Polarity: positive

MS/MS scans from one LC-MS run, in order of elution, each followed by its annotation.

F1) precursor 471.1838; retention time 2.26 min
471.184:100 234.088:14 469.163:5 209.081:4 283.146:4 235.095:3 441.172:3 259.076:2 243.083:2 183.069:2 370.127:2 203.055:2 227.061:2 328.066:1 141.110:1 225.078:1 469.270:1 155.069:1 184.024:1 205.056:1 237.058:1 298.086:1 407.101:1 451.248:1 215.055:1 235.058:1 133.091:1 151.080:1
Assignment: Likely formula C20H32O11 ([M+Na]+, ion C20H32NaO11+). This ion alone may not settle the call.
Peak assignments: 203.055 = C8H11O6+; 209.081 = C11H13O4+; 215.055 = C9H11O6+; 234.088 = C13H14O4+•; 235.058 = C10H12NaO5+; 235.095 = C11H16NaO4+; 237.058 = C6H14NaO8+; 243.083 = C9H16NaO6+; 259.076 = C18H11O2+; 370.127 = C17H22O9+•; 441.172 = C19H30NaO10+ loss of CH2O; 471.184 = precursor

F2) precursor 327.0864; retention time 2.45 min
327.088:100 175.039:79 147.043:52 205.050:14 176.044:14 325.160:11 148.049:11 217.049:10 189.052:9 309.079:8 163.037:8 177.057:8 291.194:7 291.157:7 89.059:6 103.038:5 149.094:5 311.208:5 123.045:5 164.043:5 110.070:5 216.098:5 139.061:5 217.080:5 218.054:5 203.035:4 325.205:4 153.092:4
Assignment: Composition C18H15O6+; not identified further.
Peak assignments: 103.038 = C4H7O3+; 147.043 = C9H7O2+ loss of C9H8O4; 175.039 = C10H7O3+ loss of C8H8O3; 203.035 = C11H7O4+ loss of C7H8O2; 205.050 = C11H9O4+ loss of C7H6O2; 217.049 = C12H9O4+ loss of C6H6O2; 327.088 = precursor

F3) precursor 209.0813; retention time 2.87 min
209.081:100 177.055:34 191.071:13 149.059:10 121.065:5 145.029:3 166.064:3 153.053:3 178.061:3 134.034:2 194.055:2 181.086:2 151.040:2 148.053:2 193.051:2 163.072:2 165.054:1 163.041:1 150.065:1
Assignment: C11H12O4, [M+H]+: Sinapaldehyde or an isomer (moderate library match). COc1cc(C=CC=O)cc(OC)c1O. (Phenols).
Peak assignments: 121.065 = C8H9O+ loss of C3H4O3; 145.029 = C9H5O2+ loss of C2H8O2; 149.059 = C9H9O2+ loss of C2H4O2; 177.055 = C10H9O3+ loss of CH4O; 181.086 = C10H13O3+ loss of CO; 191.071 = C11H11O3+ loss of H2O; 209.081 = precursor

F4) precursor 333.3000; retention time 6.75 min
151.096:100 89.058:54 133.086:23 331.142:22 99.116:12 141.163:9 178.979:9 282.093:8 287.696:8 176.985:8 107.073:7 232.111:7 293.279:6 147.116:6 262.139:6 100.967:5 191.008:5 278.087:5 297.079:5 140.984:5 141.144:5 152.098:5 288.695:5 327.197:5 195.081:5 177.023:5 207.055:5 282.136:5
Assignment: Likely formula C19H40O4 ([M+H]+, ion C19H41O4+). Class: Organooxygen compounds.
Peak assignments: 141.163 = C10H21+ loss of C9H20O4; 151.096 = C6H15O4+ loss of C13H26
Chance of each structure for C19H40O4 [M+H]+: 2-[2-(2-tridecoxyethoxy)ethoxy]ethanol, CCCCCCCCCCCCCOCCOCCOCCO: 43%; 2-[2-(2-tridecan-6-yloxyethoxy)ethoxy]ethanol, CCCCCCCC(CCCCC)OCCOCCOCCO: 4%; 2-[2-[2-(2-pentyloctoxy)ethoxy]ethoxy]ethanol, CCCCCCC(CCCCC)COCCOCCOCCO: 3%; 2-[2-(2-tridecan-5-yloxyethoxy)ethoxy]ethanol, CCCCCCCCC(CCCC)OCCOCCOCCO: 3%; none of these: 47%
